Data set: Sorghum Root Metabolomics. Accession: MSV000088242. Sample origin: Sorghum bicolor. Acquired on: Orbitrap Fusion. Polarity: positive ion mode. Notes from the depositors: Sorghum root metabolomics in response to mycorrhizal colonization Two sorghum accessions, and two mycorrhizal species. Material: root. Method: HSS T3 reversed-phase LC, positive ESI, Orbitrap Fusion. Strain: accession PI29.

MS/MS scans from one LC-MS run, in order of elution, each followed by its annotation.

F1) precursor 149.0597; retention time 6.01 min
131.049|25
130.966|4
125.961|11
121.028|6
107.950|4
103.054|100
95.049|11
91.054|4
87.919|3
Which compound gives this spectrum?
Composition C9H9O2+; not identified further.
Assigned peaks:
  95.049: C6H7O+ (loss of C3H2O)
  103.054: C8H7+ (loss of CH2O2)
  121.028: C7H5O2+ (loss of C2H4)
  131.049: C9H7O+ (loss of H2O)

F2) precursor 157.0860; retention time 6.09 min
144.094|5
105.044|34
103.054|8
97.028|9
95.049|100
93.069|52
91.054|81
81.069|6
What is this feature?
C8H13O3+; most likely C8H12O3 as [M+H]+. No structure assigned.
Chance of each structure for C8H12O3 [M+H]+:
  Euscapholide, CC(O)CC1CC=CC(=O)O1 0.18
  2-(4-hydroxybutyl)-2H-furan-5-one, O=C1C=CC(CCCCO)O1 0.04
  5-hydroxy-2-methyl-2,3,4,5-tetrahydrooxocin-8-one, CC1CCC(O)C=CC(=O)O1 0.04
  3-hydroxy-2-propyl-2,3-dihydropyran-6-one, CCCC1OC(=O)C=CC1O 0.03
  not listed 0.71
Assigned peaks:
  81.069: C6H9+ (loss of C2H4O3)
  91.054: C7H7+ (loss of CH6O3)
  93.069: C7H9+ (loss of CH2O2 + H2O)
  95.049: C6H7O+ (loss of C2H6O2)
  97.028: C5H5O2+ (loss of C3H8O)
  103.054: C8H7+ (loss of 3 H2O)

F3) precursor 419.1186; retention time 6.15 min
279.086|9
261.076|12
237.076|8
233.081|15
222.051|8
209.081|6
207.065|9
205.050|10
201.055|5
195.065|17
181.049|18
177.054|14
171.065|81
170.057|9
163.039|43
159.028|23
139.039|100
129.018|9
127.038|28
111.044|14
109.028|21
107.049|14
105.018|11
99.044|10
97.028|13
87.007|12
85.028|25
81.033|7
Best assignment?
C17H23O12+; most likely C17H22O12 as [M+H]+. No structure assigned. Class: Organooxygen compounds.
Chance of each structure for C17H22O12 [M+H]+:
  COc1cc(OC2OC(COC(=O)CC(=O)O)C(O)C(O)C2O)cc(OC)c1O (in silico) 0.15
  not listed 0.85
Assigned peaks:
  81.033: C5H5O+
  85.028: C4H5O2+
  87.007: C3H3O3+
  97.028: C5H5O2+
  99.044: C5H7O2+
  105.018: C3H5O4+
  107.049: C7H7O+
  109.028: C6H5O2+
  111.044: C6H7O2+
  127.038: C6H7O3+
  129.018: C5H5O4+
  139.039: C7H7O3+
  159.028: C6H7O5+
  163.039: C9H7O3+
  171.065: C8H11O4+
  177.054: C10H9O3+
  181.049: C9H9O4+
  195.065: C10H11O4+
  201.055: C12H9O3+
  205.050: C11H9O4+
  207.065: C11H11O4+
  209.081: C11H13O4+
  233.081: C13H13O4+
  261.076: C14H13O5+
  279.086: C14H15O6+

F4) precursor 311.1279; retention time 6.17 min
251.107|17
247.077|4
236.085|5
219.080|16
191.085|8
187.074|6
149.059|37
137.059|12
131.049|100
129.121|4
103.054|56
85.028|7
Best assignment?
Composition C19H19O4+; not identified further.
Assigned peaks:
  85.028: C4H5O2+
  103.054: C8H7+
  131.049: C9H7O+
  137.059: C8H9O2+
  149.059: C9H9O2+
  191.085: C15H11+
  219.080: C16H11O+ (loss of C3H8O3)
  251.107: C17H15O2+ (loss of C2H4O2)

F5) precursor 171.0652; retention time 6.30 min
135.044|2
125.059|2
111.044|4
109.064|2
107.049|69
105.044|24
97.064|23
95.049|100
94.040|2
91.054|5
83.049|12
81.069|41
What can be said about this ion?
C8H11O4+; most likely C8H10O4 as [M+H]+. No structure assigned.
Chance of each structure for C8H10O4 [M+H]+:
  1,6-dihydroxy-5-methylcyclohexa-2,4-dienecarboxylic acid, CC1=CC=CC(O)(C(=O)O)C1O 0.07
  5,6-dihydroxy-3a,4,5,6-tetrahydro-3H-2-benzofuran-1-one, O=C1OCC2CC(O)C(O)C=C12 0.04
  5-hydroxy-4,10-dioxatricyclo[5.2.1.02,6]decan-3-one, O=C1OC(O)C2C3CCC(O3)C12 0.03
  not listed 0.86
Assigned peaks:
  81.069: C6H9+ (loss of C2H2O4)
  83.049: C5H7O+ (loss of C3H4O3)
  91.054: C7H7+ (loss of CH4O4)
  95.049: C6H7O+ (loss of C2H4O3)
  97.064: C6H9O+ (loss of C2H2O3)
  107.049: C7H7O+ (loss of CH2O2 + H2O)

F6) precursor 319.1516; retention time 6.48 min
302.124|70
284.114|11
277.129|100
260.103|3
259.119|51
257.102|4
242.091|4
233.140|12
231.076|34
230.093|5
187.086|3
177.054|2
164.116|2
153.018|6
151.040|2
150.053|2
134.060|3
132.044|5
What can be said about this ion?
Best ion formula, uncertain: C14H19N6O3+.
Assigned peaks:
  132.044: C8H6NO+
  230.093: C12H12N3O2+ (loss of C2H7N3O)
  231.076: C12H11N2O3+ (loss of C2H8N4)
  233.140: C12H17N4O+ (loss of C2H2N2O2)
  257.102: C13H13N4O2+ (loss of CH6N2O)
  259.119: C13H15N4O2+ (loss of CH4N2O)
  277.129: C13H17N4O3+ (loss of CH2N2)
  284.114: C14H14N5O2+ (loss of H2O + NH3)
  302.124: C14H16N5O3+ (loss of NH3)

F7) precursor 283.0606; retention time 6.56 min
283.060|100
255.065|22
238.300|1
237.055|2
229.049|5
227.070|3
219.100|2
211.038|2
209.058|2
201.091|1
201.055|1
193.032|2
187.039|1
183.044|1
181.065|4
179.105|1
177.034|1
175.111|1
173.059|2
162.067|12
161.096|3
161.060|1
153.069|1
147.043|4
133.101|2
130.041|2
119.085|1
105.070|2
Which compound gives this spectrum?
Composition C16H11O5+; not identified further.
Assigned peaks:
  147.043: C9H7O2+
  153.069: C12H9+
  181.065: C13H9O+
  183.044: C12H7O2+
  187.039: C11H7O3+ (loss of C5H4O2)
  209.058: C14H9O2+ (loss of C2H2O3)
  211.038: C13H7O3+ (loss of C3H4O2)
  227.070: C14H11O3+ (loss of C2O2)
  229.049: C13H9O4+ (loss of C3H2O)
  237.055: C15H9O3+ (loss of CH2O2)
  255.065: C15H11O4+ (loss of CO)
  283.060: C16H11O5+ precursor

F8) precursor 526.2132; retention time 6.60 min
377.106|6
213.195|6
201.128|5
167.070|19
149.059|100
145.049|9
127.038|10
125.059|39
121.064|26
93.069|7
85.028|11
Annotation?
Composition C21H36NO14+; not identified further. Class: Prenol lipids.
Assigned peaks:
  85.028: C4H5O2+
  93.069: C7H9+
  121.064: C8H9O+
  125.059: C7H9O2+
  127.038: C6H7O3+
  145.049: C6H9O4+
  149.059: C9H9O2+
  167.070: C9H11O3+
  377.106: C15H21O11+

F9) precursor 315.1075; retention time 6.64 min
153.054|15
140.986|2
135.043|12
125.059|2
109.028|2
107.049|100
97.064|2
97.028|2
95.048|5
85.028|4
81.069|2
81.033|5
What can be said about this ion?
C14H19O8+; most likely C14H18O8 as [M+H]+. No structure assigned.
Assigned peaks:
  81.033: C5H5O+
  85.028: C4H5O2+
  95.048: C6H7O+
  107.049: C7H7O+
  135.043: C8H7O2+
  153.054: C8H9O3+

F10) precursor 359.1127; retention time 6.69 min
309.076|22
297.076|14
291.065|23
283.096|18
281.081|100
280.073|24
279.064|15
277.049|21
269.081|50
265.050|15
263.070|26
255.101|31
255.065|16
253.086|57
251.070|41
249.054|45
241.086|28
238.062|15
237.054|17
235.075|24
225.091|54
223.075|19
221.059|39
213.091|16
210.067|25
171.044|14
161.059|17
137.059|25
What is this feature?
C19H19O7+; most likely C19H18O7 as [M+H]+. No structure assigned.
Assigned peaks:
  137.059: C8H9O2+
  161.059: C10H9O2+
  171.044: C11H7O2+
  210.067: C14H10O2+•
  213.091: C14H13O2+
  221.059: C15H9O2+
  223.075: C15H11O2+
  225.091: C15H13O2+
  235.075: C16H11O2+
  237.054: C15H9O3+
  238.062: C15H10O3+•
  241.086: C15H13O3+
  249.054: C16H9O3+
  251.070: C16H11O3+
  253.086: C16H13O3+
  255.101: C16H15O3+
  263.070: C17H11O3+ (loss of C2H8O4)
  269.081: C16H13O4+ (loss of C3H6O3)
  277.049: C17H9O4+ (loss of C2H10O3)
  279.064: C17H11O4+ (loss of C2H8O3)
  280.073: C17H12O4+•
  281.081: C17H13O4+ (loss of C2H6O3)
  283.096: C17H15O4+ (loss of C2H4O3)
  291.065: C18H11O4+ (loss of CH8O3)

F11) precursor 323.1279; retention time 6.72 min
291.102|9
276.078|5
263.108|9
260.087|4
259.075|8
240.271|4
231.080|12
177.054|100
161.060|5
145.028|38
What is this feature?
Composition C20H19O4+; not identified further.
Chance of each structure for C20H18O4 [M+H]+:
  CC=CC#CC#CC=CCOC(=O)C=Cc1ccc(O)c(OC)c1 0.14
  COc1cc(C=CC(=O)CC(=O)C=Cc2ccccc2)ccc1O 0.07
  not listed 0.79
Assigned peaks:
  145.028: C9H5O2+
  161.060: C10H9O2+
  177.054: C10H9O3+
  231.080: C17H11O+ (loss of C3H8O3)
  259.075: C18H11O2+ (loss of C2H8O2)
  291.102: C19H15O3+ (loss of CH4O)

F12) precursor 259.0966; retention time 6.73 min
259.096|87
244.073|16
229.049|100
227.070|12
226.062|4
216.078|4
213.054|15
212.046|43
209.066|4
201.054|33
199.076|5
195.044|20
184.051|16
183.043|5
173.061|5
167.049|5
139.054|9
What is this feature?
C15H15O4+; most likely C15H14O4 as [M+H]+. No structure assigned.
Assigned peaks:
  139.054: C11H7+
  167.049: C12H7O+ (loss of C3H8O3)
  183.043: C12H7O2+ (loss of C3H8O2)
  184.051: C12H8O2+•
  195.044: C13H7O2+ (loss of C2H8O2)
  201.054: C12H9O3+ (loss of C3H6O)
  212.046: C13H8O3+•
  213.054: C13H9O3+ (loss of C2H6O)
  227.070: C14H11O3+ (loss of CH4O)
  229.049: C13H9O4+ (loss of C2H6)
  244.073: C14H12O4+•
  259.096: C15H15O4+ precursor

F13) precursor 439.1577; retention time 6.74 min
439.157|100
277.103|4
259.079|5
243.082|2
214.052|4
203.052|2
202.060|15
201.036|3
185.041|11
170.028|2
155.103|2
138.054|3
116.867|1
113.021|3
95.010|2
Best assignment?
C19H28NaO10+; most likely C19H28O10 as [M+Na]+. No structure assigned.
Chance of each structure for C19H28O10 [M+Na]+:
  COc1cc(C=CCO)ccc1OC(CO)COC1OC(CO)C(O)C(O)C1O 0.41
  not listed 0.59
Assigned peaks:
  95.010: C3H4NaO2+
  113.021: C3H6NaO3+
  155.103: C7H16NaO2+
  185.041: C6H10NaO5+
  201.036: C6H10NaO6+
  202.060: C10H11NaO3+•
  203.052: C6H12NaO6+
  243.082: C9H16NaO6+
  259.079: C9H16NaO7+
  277.103: C13H18NaO5+
  439.157: C19H28NaO10+ precursor

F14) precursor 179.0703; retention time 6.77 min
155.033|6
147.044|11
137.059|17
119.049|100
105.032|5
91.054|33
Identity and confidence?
Composition C10H11O3+; not identified further.
Assigned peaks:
  91.054: C7H7+ (loss of C3H4O3)
  105.032: C7H5O+ (loss of C3H6O2)
  119.049: C8H7O+ (loss of C2H4O2)
  137.059: C8H9O2+ (loss of C2H2O)
  147.044: C9H7O2+ (loss of CH4O)

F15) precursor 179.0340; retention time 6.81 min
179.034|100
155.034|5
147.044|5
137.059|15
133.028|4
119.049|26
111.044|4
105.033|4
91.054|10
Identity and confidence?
Composition C9H7O4+; not identified further.
Assigned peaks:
  91.054: C7H7+ (loss of C2O4)
  105.033: C7H5O+ (loss of C2H2O3)
  133.028: C8H5O2+ (loss of CH2O2)
  179.034: C9H7O4+ precursor

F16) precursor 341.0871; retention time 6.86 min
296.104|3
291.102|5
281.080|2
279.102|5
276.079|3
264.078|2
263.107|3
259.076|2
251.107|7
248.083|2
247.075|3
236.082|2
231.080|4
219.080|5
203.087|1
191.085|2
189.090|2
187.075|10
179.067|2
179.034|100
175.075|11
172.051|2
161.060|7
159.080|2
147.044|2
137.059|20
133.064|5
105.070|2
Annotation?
C15H17O9+; most likely C15H16O9 as [M+H]+. No structure assigned.
Chance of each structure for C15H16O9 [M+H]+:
  Esculin, O=c1ccc2cc(OC3OC(CO)C(O)C(O)C3O)c(O)cc2o1 0.30
  Daphnin, O=c1ccc2ccc(OC3OC(CO)C(O)C(O)C3O)c(O)c2o1 0.05
  Cichoriin, O=c1ccc2cc(O)c(OC3OC(CO)C(O)C(O)C3O)cc2o1 0.03
  not listed 0.62
Assigned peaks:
  133.064: C9H9O+
  137.059: C8H9O2+
  161.060: C10H9O2+
  175.075: C11H11O2+
  179.034: C9H7O4+
  187.075: C12H11O2+

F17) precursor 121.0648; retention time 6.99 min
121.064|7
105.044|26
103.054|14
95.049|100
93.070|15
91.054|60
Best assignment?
Composition C8H9O+; not identified further.
Assigned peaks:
  91.054: C7H7+ (loss of CH2O)
  93.070: C7H9+ (loss of CO)
  95.049: C6H7O+ (loss of C2H2)
  103.054: C8H7+ (loss of H2O)
  121.064: C8H9O+ precursor

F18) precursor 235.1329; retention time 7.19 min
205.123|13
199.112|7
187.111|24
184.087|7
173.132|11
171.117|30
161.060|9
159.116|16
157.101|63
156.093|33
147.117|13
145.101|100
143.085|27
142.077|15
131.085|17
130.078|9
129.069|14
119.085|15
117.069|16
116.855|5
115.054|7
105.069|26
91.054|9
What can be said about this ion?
C14H19O3+; most likely C14H18O3 as [M+H]+. No structure assigned.
Chance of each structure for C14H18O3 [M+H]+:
  Pterosin G, Cc1cc2c(c(C)c1CCO)C(=O)C(CO)C2 0.07
  CC1=CC2CC(C)(C)C(O)C2C2=C1COC2=O 0.04
  not listed 0.89
Assigned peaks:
  91.054: C7H7+
  105.069: C8H9+
  115.054: C9H7+
  117.069: C9H9+
  119.085: C9H11+
  129.069: C10H9+
  131.085: C10H11+
  142.077: C11H10+•
  143.085: C11H11+ (loss of C3H8O3)
  145.101: C11H13+ (loss of C3H6O3)
  147.117: C11H15+ (loss of C3H4O3)
  156.093: C12H12+•
  157.101: C12H13+ (loss of C2H6O3)
  159.116: C12H15+ (loss of C2H4O3)
  161.060: C10H9O2+ (loss of C4H10O)
  171.117: C13H15+ (loss of CH2O2 + H2O)
  173.132: C13H17+ (loss of CH2O3)
  187.111: C13H15O+ (loss of CH4O2)
  199.112: C14H15O+ (loss of 2 H2O)

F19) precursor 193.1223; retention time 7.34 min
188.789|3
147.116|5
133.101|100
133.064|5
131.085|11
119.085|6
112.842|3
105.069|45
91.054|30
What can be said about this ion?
Composition C12H17O2+; not identified further.
Assigned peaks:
  91.054: C7H7+
  105.069: C8H9+ (loss of C4H8O2)
  119.085: C9H11+ (loss of C3H6O2)
  131.085: C10H11+ (loss of C2H6O2)
  133.064: C9H9O+ (loss of C3H8O)
  133.101: C10H13+ (loss of C2H4O2)
  147.116: C11H15+ (loss of CH2O2)

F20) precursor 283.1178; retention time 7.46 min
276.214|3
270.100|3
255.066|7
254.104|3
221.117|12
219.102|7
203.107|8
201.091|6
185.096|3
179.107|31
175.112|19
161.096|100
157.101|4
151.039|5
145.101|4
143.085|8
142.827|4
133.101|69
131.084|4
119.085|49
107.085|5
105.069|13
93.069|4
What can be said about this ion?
Composition C14H19O6+; not identified further.
Assigned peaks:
  93.069: C7H9+
  105.069: C8H9+
  107.085: C8H11+
  119.085: C9H11+
  131.084: C10H11+
  133.101: C10H13+
  143.085: C11H11+
  151.039: C8H7O3+
  157.101: C12H13+
  161.096: C11H13O+
  175.112: C12H15O+
  179.107: C11H15O2+
  201.091: C13H13O2+ (loss of CH6O4)
  203.107: C13H15O2+ (loss of CH4O4)
  219.102: C13H15O3+ (loss of CH2O2 + H2O)
  221.117: C13H17O3+ (loss of CH2O3)

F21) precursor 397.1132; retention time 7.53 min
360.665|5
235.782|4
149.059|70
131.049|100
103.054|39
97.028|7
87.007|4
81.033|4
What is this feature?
Composition C18H21O10+; not identified further.
Assigned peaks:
  81.033: C5H5O+
  97.028: C5H5O2+
  103.054: C8H7+
  131.049: C9H7O+
  149.059: C9H9O2+

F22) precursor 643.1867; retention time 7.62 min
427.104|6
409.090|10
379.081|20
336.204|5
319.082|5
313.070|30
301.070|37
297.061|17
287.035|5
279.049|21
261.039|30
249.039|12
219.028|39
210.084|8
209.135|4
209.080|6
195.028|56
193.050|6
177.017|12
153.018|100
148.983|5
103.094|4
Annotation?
C28H35O17+; most likely C28H34O17 as [M+H]+. No structure assigned. Class: Flavonoids.
Assigned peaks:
  153.018: C7H5O4+
  177.017: C9H5O4+
  193.050: C10H9O4+
  195.028: C9H7O5+
  209.080: C11H13O4+
  219.028: C11H7O5+
  249.039: C12H9O6+
  261.039: C13H9O6+
  279.049: C13H11O7+
  301.070: C16H13O6+
  313.070: C17H13O6+
